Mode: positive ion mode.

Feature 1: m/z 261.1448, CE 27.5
m=56.0504 i=8 [C3H6N+]
m=56.9655 i=2
m=69.0707 i=2
m=72.0816 i=1
m=84.0451 i=100 [C4H6NO+]
m=84.0816 i=4 [C5H10N+]
m=85.0292 i=5 [C4H5O2+]
m=85.0846 i=2
m=86.0971 i=97 [C5H12N+]
m=87.1005 i=2
m=98.9760 i=2
m=102.0555 i=18 [C4H8NO2+]
m=129.0660 i=7 [C5H9N2O2+]
m=132.1021 i=51 [C6H14NO2+]
m=141.0664 i=4
m=143.1185 i=2
m=144.1216 i=4
m=160.0883 i=3
m=197.1287 i=57 [C10H17N2O2+ (CH2O2 + H2O lost)]
m=225.1237 i=6 [C11H17N2O3+ (2 H2O lost)]
m=233.0466 i=1
m=243.1341 i=64 [C11H19N2O4+ (H2O lost)]
Assignment: Likely formula C11H20N2O5 ([M+H]+, ion C11H21N2O5+). Likely class: Carboxylic acids and derivatives. (p = 0.98).
Possible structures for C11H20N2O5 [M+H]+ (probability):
- glutamylisoleucine, CCC(C)C(NC(=O)C(N)CCC(=O)O)C(=O)O (43%)
- Glu-Leu, CC(C)CC(NC(=O)C(N)CCC(=O)O)C(=O)O (3%)
- gamma-Glu-Ile, CCC(C)C(NC(=O)CCC(N)C(=O)O)C(=O)O (3%)
- not listed (51%)

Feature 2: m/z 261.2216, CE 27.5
m=55.0551 i=9 [C4H7+]
m=67.0551 i=28 [C5H7+]
m=79.0550 i=37 [C6H7+]
m=81.0706 i=34 [C6H9+]
m=91.0549 i=18 [C7H7+]
m=93.0705 i=51 [C7H9+]
m=95.0861 i=26 [C7H11+]
m=105.0704 i=13 [C8H9+]
m=107.0860 i=34 [C8H11+]
m=109.1016 i=10 [C8H13+]
m=119.0859 i=11 [C9H11+]
m=121.1015 i=30 [C9H13+]
m=131.0858 i=10 [C10H11+]
m=133.1014 i=10 [C10H13+]
m=135.1170 i=25 [C10H15+]
m=145.1014 i=10 [C11H13+]
m=149.1327 i=21 [C11H17+]
m=161.1327 i=10 [C12H17+]
m=163.1484 i=15 [C12H19+ (C6H10O lost)]
m=173.1327 i=9 [C13H17+ (C5H12O lost)]
m=243.2110 i=27 [C18H27+ (H2O lost)]
m=261.2215 i=100 [C18H29O+ (precursor)]
Assignment: Ion formula C18H29O+; adduct and structure open. (p = 1.00).

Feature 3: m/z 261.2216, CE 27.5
m=67.0551 i=29 [C5H7+]
m=69.0707 i=10 [C5H9+]
m=79.0549 i=41 [C6H7+]
m=81.0706 i=37 [C6H9+]
m=91.0549 i=21 [C7H7+]
m=93.0705 i=54 [C7H9+]
m=95.0861 i=28 [C7H11+]
m=105.0704 i=14 [C8H9+]
m=107.0860 i=40 [C8H11+]
m=109.1016 i=12 [C8H13+]
m=119.0859 i=11 [C9H11+]
m=121.1015 i=34 [C9H13+]
m=131.0857 i=11 [C10H11+]
m=133.1014 i=11 [C10H13+]
m=135.1169 i=27 [C10H15+]
m=145.1013 i=11 [C11H13+]
m=147.1170 i=10 [C11H15+]
m=149.1327 i=24 [C11H17+]
m=159.1170 i=9 [C12H15+]
m=163.1483 i=18 [C12H19+ (C6H10O lost)]
m=243.2110 i=28 [C18H27+ (H2O lost)]
m=261.2214 i=100 [C18H29O+ (precursor)]
Assignment: Ion formula C18H29O+; adduct and structure open. (p = 1.00).

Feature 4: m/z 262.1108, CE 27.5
m=53.0395 i=1
m=55.0551 i=55 [C4H7+]
m=58.9959 i=38 [C2H3S+]
m=61.0115 i=1
m=69.0706 i=3
m=70.0659 i=2
m=72.0817 i=2
m=73.0114 i=3
m=76.0400 i=5 [C2H6NO2+]
m=83.0862 i=39 [C6H11+]
m=84.0813 i=3
m=86.0970 i=1
m=86.9905 i=29 [C3H3OS+]
m=88.0222 i=8 [C3H6NS+]
m=116.0168 i=93 [C4H6NOS+]
m=120.0811 i=2
m=144.0115 i=42 [C5H6NO2S+]
m=162.0221 i=100 [C5H8NO3S+]
m=189.0731 i=2
m=216.0687 i=2
m=230.1399 i=4
m=262.1118 i=2 [C11H20NO4S+ (precursor)]
Assignment: Ion formula C11H20NO4S+; adduct and structure open. Likely class: Carboxylic acids and derivatives. (p = 0.96).

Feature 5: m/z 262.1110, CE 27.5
m=55.0552 i=21 [C4H7+]
m=58.9959 i=20 [C2H3S+]
m=81.0706 i=10 [C6H9+]
m=83.0862 i=14 [C6H11+]
m=85.0114 i=8 [C4H5S+]
m=86.0066 i=26 [C3H4NS+]
m=86.9906 i=12 [C3H3OS+]
m=87.0271 i=7 [C4H7S+]
m=95.0861 i=6 [C7H11+]
m=98.0969 i=6 [C6H12N+]
m=113.0424 i=10 [C6H9S+]
m=116.0169 i=32 [C4H6NOS+]
m=129.0735 i=9 [C7H13S+]
m=132.0116 i=41 [C4H6NO2S+]
m=144.0116 i=15 [C5H6NO2S+]
m=156.0844 i=50 [C8H14NS+]
m=159.0477 i=23 [C7H11O2S+]
m=162.0221 i=32 [C5H8NO3S+]
m=198.0950 i=15 [C10H16NOS+ (CH2O2 + H2O lost)]
m=202.0898 i=100 [C9H16NO2S+ (C2H4O2 lost)]
m=216.1055 i=65 [C10H18NO2S+ (CH2O2 lost)]
m=262.1110 i=80 [C11H20NO4S+ (precursor)]
Assignment: Likely formula C11H19NO4S ([M+H]+, ion C11H20NO4S+). (p = 0.90).

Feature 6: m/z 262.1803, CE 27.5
m=87.0447 i=24 [C4H7O2+]
m=118.0655 i=10 [C8H8N+]
m=132.0808 i=2
m=133.0885 i=1
m=146.0965 i=2
m=176.1436 i=66 [C12H18N+ (C4H6O2 lost)]
m=262.1804 i=100 [C16H24NO2+ (precursor)]
Assignment: Ion formula C16H24NO2+; adduct and structure open. (p = 0.99).

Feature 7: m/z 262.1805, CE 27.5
m=57.0707 i=1
m=70.0659 i=2
m=87.0447 i=29 [C4H7O2+]
m=88.0765 i=2
m=114.0917 i=1
m=118.0655 i=10 [C8H8N+]
m=132.0810 i=4 [C9H10N+]
m=132.1021 i=4 [C6H14NO2+]
m=133.0888 i=2
m=134.0966 i=1
m=146.0964 i=3 [C10H12N+]
m=150.1128 i=4
m=176.1436 i=69 [C12H18N+ (C4H6O2 lost)]
m=218.2119 i=1
m=262.1804 i=100 [C16H24NO2+ (precursor)]
Assignment: Ion formula C16H24NO2+; adduct and structure open. (p = 0.99).

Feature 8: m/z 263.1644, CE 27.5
m=55.0552 i=42 [C4H7+]
m=79.0549 i=14 [C6H7+]
m=81.0706 i=35 [C6H9+]
m=83.0862 i=100 [C6H11+]
m=91.0548 i=16 [C7H7+]
m=93.0706 i=19 [C7H9+]
m=95.0498 i=12 [C6H7O+]
m=95.0863 i=13 [C7H11+]
m=105.0705 i=10 [C8H9+]
m=107.0860 i=40 [C8H11+]
m=109.0652 i=79 [C7H9O+]
m=111.0810 i=12 [C7H11O+]
m=119.0858 i=10 [C9H11+]
m=125.0964 i=13 [C8H13O+]
m=137.0597 i=19 [C8H9O2+]
m=139.1119 i=16 [C9H15O+]
m=153.0911 i=10 [C9H13O2+]
m=181.1224 i=12 [C11H17O2+ (C5H6O lost)]
m=203.1437 i=11 [C14H19O+ (C2H4O2 lost)]
m=205.1226 i=15 [C13H17O2+ (C3H6O lost)]
m=221.1534 i=19 [C14H21O2+ (C2H2O lost)]
m=263.1643 i=21 [C16H23O3+ (precursor)]
Assignment: Ion formula C16H23O3+; adduct and structure open. (p = 1.00).

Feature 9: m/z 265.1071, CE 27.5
m=79.0548 i=5 [C6H7+]
m=91.0547 i=6 [C7H7+]
m=103.0546 i=5 [C8H7+]
m=115.0546 i=21 [C9H7+]
m=117.0703 i=41 [C9H9+]
m=122.0716 i=15
m=129.0701 i=4 [C10H9+]
m=145.0649 i=74 [C10H9O+]
m=147.0801 i=5 [C10H11O+]
m=155.0605 i=14
m=156.0571 i=19 [C11H8O+•]
m=160.0521 i=4
m=161.0604 i=8 [C10H9O2+]
m=173.0600 i=100 [C11H9O2+ (C3H8O3 lost)]
m=175.0751 i=4 [C11H11O2+ (C3H6O3 lost)]
m=189.0916 i=6 [C12H13O2+ (C2H4O3 lost)]
m=190.0626 i=39 [C11H10O3+•]
m=202.0628 i=5
m=203.0703 i=16 [C12H11O3+ (C2H6O2 lost)]
m=205.0862 i=80 [C12H13O3+ (C2H4O2 lost)]
m=217.0862 i=56 [C13H13O3+ (CH4O2 lost)]
m=235.0969 i=9 [C13H15O4+ (CH2O lost)]
Assignment: Ion formula C14H17O5+; adduct and structure open. (p = 1.00).

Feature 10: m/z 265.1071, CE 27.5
m=79.0548 i=5 [C6H7+]
m=91.0547 i=6 [C7H7+]
m=103.0546 i=5 [C8H7+]
m=115.0546 i=21 [C9H7+]
m=117.0703 i=41 [C9H9+]
m=122.0716 i=15
m=129.0701 i=4 [C10H9+]
m=145.0649 i=74 [C10H9O+]
m=147.0801 i=5 [C10H11O+]
m=155.0605 i=14
m=156.0571 i=19 [C11H8O+•]
m=160.0521 i=4
m=161.0604 i=8 [C10H9O2+]
m=173.0600 i=100 [C11H9O2+ (C3H8O3 lost)]
m=175.0751 i=4 [C11H11O2+ (C3H6O3 lost)]
m=189.0916 i=6 [C12H13O2+ (C2H4O3 lost)]
m=190.0626 i=39 [C11H10O3+•]
m=202.0628 i=5
m=203.0703 i=16 [C12H11O3+ (C2H6O2 lost)]
m=205.0862 i=80 [C12H13O3+ (C2H4O2 lost)]
m=217.0862 i=56 [C13H13O3+ (CH4O2 lost)]
m=235.0969 i=9 [C13H15O4+ (CH2O lost)]
Assignment: Ion formula C14H17O5+; adduct and structure open. (p = 0.97).

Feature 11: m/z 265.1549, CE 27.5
m=70.0659 i=3
m=72.0816 i=24 [C4H10N+ (*CCCCN)]
m=81.0455 i=3
m=84.0451 i=1
m=84.0815 i=4
m=86.0971 i=4
m=89.0392 i=4 [C7H5+]
m=89.1080 i=13 [C4H13N2+ (*NCCCCN)]
m=91.0549 i=1 [C7H7+ benzyl/tropylium]
m=93.0705 i=2
m=115.0870 i=2 [C5H11N2O+ (*C(=O)NCCCCN)]
m=117.0339 i=19 [C8H5O+]
m=120.0811 i=1
m=121.0652 i=3
m=122.0717 i=22
m=144.0481 i=5
m=145.0286 i=57 [C9H5O2+]
m=149.0598 i=9 [C9H9O2+ (*C=Cc1ccc(O)c(OC)c1)]
m=177.0548 i=100 [C10H9O3+ feruloyl acylium]
m=220.1331 i=1
m=248.1285 i=6 [C14H18NO3+ (NH3 lost)]
m=265.1548 i=21 [C14H21N2O3+ (precursor)]
Assignment: Putatively Feruloylputrescine (C14H20N2O3, [M+H]+): C(=CC(=O)NCCCCN)c1ccc(O)c(OC)c1.

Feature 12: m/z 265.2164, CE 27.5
m=55.0551 i=10 [C4H7+]
m=57.0707 i=5 [C4H9+]
m=67.0551 i=35 [C5H7+]
m=69.0707 i=12 [C5H9+]
m=79.0550 i=14 [C6H7+]
m=81.0342 i=7 [C5H5O+]
m=81.0706 i=23 [C6H9+]
m=83.0498 i=5 [C5H7O+]
m=85.0656 i=6 [C5H9O+]
m=91.0549 i=9 [C7H7+]
m=93.0704 i=16 [C7H9+]
m=95.0496 i=6 [C6H7O+]
m=95.0861 i=100 [C7H11+]
m=97.0652 i=8 [C6H9O+]
m=105.0702 i=6 [C8H9+]
m=107.0859 i=5 [C8H11+]
m=109.1018 i=9 [C8H13+]
m=122.0715 i=6
m=141.0909 i=9 [C8H13O2+]
m=159.1017 i=17
m=165.1277 i=5 [C11H17O+]
m=265.2167 i=44 [C17H29O2+ (precursor)]
Assignment: Ion formula C17H29O2+; adduct and structure open. Likely class: Fatty Acyls. (p = 1.00).

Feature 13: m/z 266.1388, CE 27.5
m=133.0649 i=17 [C9H9O+]
m=142.0780 i=9
m=145.0648 i=9 [C10H9O+]
m=149.0599 i=13 [C9H9O2+]
m=150.0776 i=19
m=157.1016 i=11 [C12H13+]
m=159.0806 i=16 [C11H11O+]
m=160.0755 i=8 [C10H10NO+]
m=161.0962 i=20 [C11H13O+]
m=170.0728 i=17 [C12H10O+•]
m=175.1119 i=31 [C12H15O+ (C2H5NO3 lost)]
m=185.0963 i=64 [C13H13O+ (CH7NO3 lost)]
m=187.1122 i=20 [C13H15O+ (CH5NO3 lost)]
m=189.0912 i=11 [C12H13O2+ (C2H7NO2 lost)]
m=200.1069 i=17 [C13H14NO+ (CH6O3 lost)]
m=202.1227 i=51 [C13H16NO+ (CH2O2 + H2O lost)]
m=203.1067 i=35 [C13H15O2+ (CH5NO2 lost)]
m=220.1334 i=100 [C13H18NO2+ (CH2O2 lost)]
m=231.1018 i=23 [C14H15O3+ (H2O + NH3 lost)]
m=248.1281 i=21 [C14H18NO3+ (H2O lost)]
m=249.1119 i=11 [C14H17O4+ (NH3 lost)]
m=266.1385 i=90 [C14H20NO4+ (precursor)]
Assignment: Ion formula C14H20NO4+; adduct and structure open. (p = 1.00).

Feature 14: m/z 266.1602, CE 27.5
m=57.0344 i=1
m=58.0662 i=1
m=60.0817 i=5 [C3H10N+]
m=61.0293 i=1
m=69.0342 i=2
m=73.0291 i=3 [C3H5O2+]
m=81.0341 i=1
m=85.0293 i=4 [C4H5O2+]
m=87.0447 i=5 [C4H7O2+]
m=91.0397 i=1
m=97.0289 i=1
m=99.0445 i=2
m=101.0235 i=1
m=104.1075 i=53 [C5H14NO+]
m=127.0389 i=1
m=266.1601 i=100 [C11H24NO6+ (precursor)]
Assignment: Likely formula C11H24NO6 ([M]+, ion C11H24NO6+). Likely class: Organooxygen compounds. (p = 0.96).
Possible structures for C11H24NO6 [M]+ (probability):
- C[N+](C)(C)CCOC1OC(CO)C(O)C(O)C1O (49%)
- C[N+](C)(C)CCOC1(CO)OC(CO)C(O)C1O (in silico) (5%)
- not listed (46%)

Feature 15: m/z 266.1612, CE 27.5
m=61.0293 i=2
m=67.0550 i=1
m=71.0500 i=1
m=81.0706 i=3
m=85.0656 i=3
m=94.0407 i=1
m=119.0356 i=3
m=119.0494 i=1
m=123.0446 i=2
m=136.0619 i=100 [C5H6N5+]
m=165.0548 i=4
m=220.1331 i=1
m=234.1352 i=19 [C11H16N5O+ (CH4O lost)]
m=266.1614 i=52 [C12H20N5O2+ (precursor)]
Assignment: Likely formula C12H19N5O2 ([M+H]+, ion C12H20N5O2+). Likely class: Imidazopyrimidines. (p = 0.98).

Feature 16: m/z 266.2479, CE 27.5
m=71.0863 i=3
m=80.0500 i=1
m=81.0704 i=1
m=93.0703 i=2
m=95.0859 i=2
m=98.0605 i=1
m=107.0857 i=1
m=110.0967 i=2
m=124.1123 i=1
m=136.1121 i=2
m=150.1279 i=6 [C10H16N+]
m=152.1435 i=13 [C10H18N+]
m=166.1588 i=2
m=168.1385 i=7 [C10H18NO+ (C7H14 lost)]
m=168.1750 i=2
m=178.1593 i=1
m=192.1753 i=3
m=193.1829 i=1
m=222.2217 i=100 [C15H28N+ (C2H4O lost)]
m=230.1250 i=1
m=248.1365 i=2
m=266.2480 i=93 [C17H32NO+ (precursor)]
Assignment: Ion formula C17H32NO+; adduct and structure open. (p = 0.99).

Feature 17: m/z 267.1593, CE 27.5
m=55.0551 i=7 [C4H7+]
m=57.0344 i=18 [C3H5O+]
m=67.0551 i=12 [C5H7+]
m=79.0550 i=12 [C6H7+]
m=81.0342 i=100 [C5H5O+]
m=81.0706 i=14 [C6H9+]
m=83.0500 i=5 [C5H7O+]
m=83.0863 i=15 [C6H11+]
m=91.0549 i=17 [C7H7+]
m=93.0703 i=7 [C7H9+]
m=95.0498 i=22 [C6H7O+]
m=105.0704 i=13 [C8H9+]
m=111.0808 i=8 [C7H11O+]
m=119.0859 i=12 [C9H11+]
m=121.1015 i=5 [C9H13+]
m=129.0700 i=8 [C10H9+]
m=131.0860 i=7 [C10H11+]
m=147.1168 i=8 [C11H15+]
m=157.1013 i=10 [C12H13+]
m=175.1120 i=10 [C12H15O+ (C3H8O3 lost)]
m=193.1227 i=23 [C12H17O2+ (C3H6O2 lost)]
m=267.1595 i=76 [C15H23O4+ (precursor)]
Assignment: Ion formula C15H23O4+; adduct and structure open. (p = 0.99).

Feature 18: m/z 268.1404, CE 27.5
m=81.0705 i=3
m=84.0814 i=2
m=110.0354 i=3
m=135.0302 i=7 [C5H3N4O+]
m=152.0568 i=100 [C5H6N5O+]
m=153.0409 i=6 [C5H5N4O2+]
m=250.1296 i=2
m=268.1404 i=26 [C11H18N5O3+ (precursor)]
Assignment: Likely formula C11H17N5O3 ([M+H]+, ion C11H18N5O3+). Likely class: Imidazopyrimidines. (p = 0.99).

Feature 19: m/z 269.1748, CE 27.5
m=55.0551 i=20 [C4H7+]
m=57.0344 i=29 [C3H5O+]
m=67.0551 i=82 [C5H7+]
m=69.0707 i=27 [C5H9+]
m=79.0549 i=50 [C6H7+]
m=81.0706 i=100 [C6H9+]
m=83.0862 i=19 [C6H11+]
m=91.0548 i=29 [C7H7+]
m=93.0704 i=78 [C7H9+]
m=95.0860 i=29 [C7H11+]
m=97.0654 i=17 [C6H9O+]
m=107.0860 i=35 [C8H11+]
m=117.0702 i=12 [C9H9+]
m=121.1015 i=15 [C9H13+]
m=131.0855 i=15 [C10H11+]
m=133.1013 i=17 [C10H13+]
m=135.1169 i=14 [C10H15+]
m=149.1326 i=49 [C11H17+]
m=159.1169 i=35 [C12H15+]
m=177.1276 i=19 [C12H17O+ (C3H8O3 lost)]
m=195.1380 i=20 [C12H19O2+ (C3H6O2 lost)]
m=269.1746 i=95 [C15H25O4+ (precursor)]
Assignment: Ion formula C15H25O4+; adduct and structure open. (p = 1.00).

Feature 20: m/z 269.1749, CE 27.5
m=55.0551 i=24 [C4H7+]
m=57.0344 i=37 [C3H5O+]
m=67.0551 i=79 [C5H7+]
m=69.0708 i=32 [C5H9+]
m=79.0550 i=48 [C6H7+]
m=81.0706 i=100 [C6H9+]
m=83.0499 i=14 [C5H7O+]
m=83.0863 i=18 [C6H11+]
m=91.0549 i=27 [C7H7+]
m=93.0705 i=75 [C7H9+]
m=95.0861 i=31 [C7H11+]
m=97.0654 i=16 [C6H9O+]
m=107.0861 i=36 [C8H11+]
m=121.1015 i=22 [C9H13+]
m=131.0858 i=13 [C10H11+]
m=133.1015 i=12 [C10H13+]
m=135.1171 i=12 [C10H15+]
m=149.1327 i=47 [C11H17+]
m=159.1171 i=26 [C12H15+]
m=177.1275 i=13 [C12H17O+ (C3H8O3 lost)]
m=195.1382 i=20 [C12H19O2+ (C3H6O2 lost)]
m=269.1749 i=88 [C15H25O4+ (precursor)]
Assignment: Ion formula C15H25O4+; adduct and structure open. (p = 1.00).

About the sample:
Source given for the study: Solanum nigrum
Mass spectrometer: Q Exactive
Data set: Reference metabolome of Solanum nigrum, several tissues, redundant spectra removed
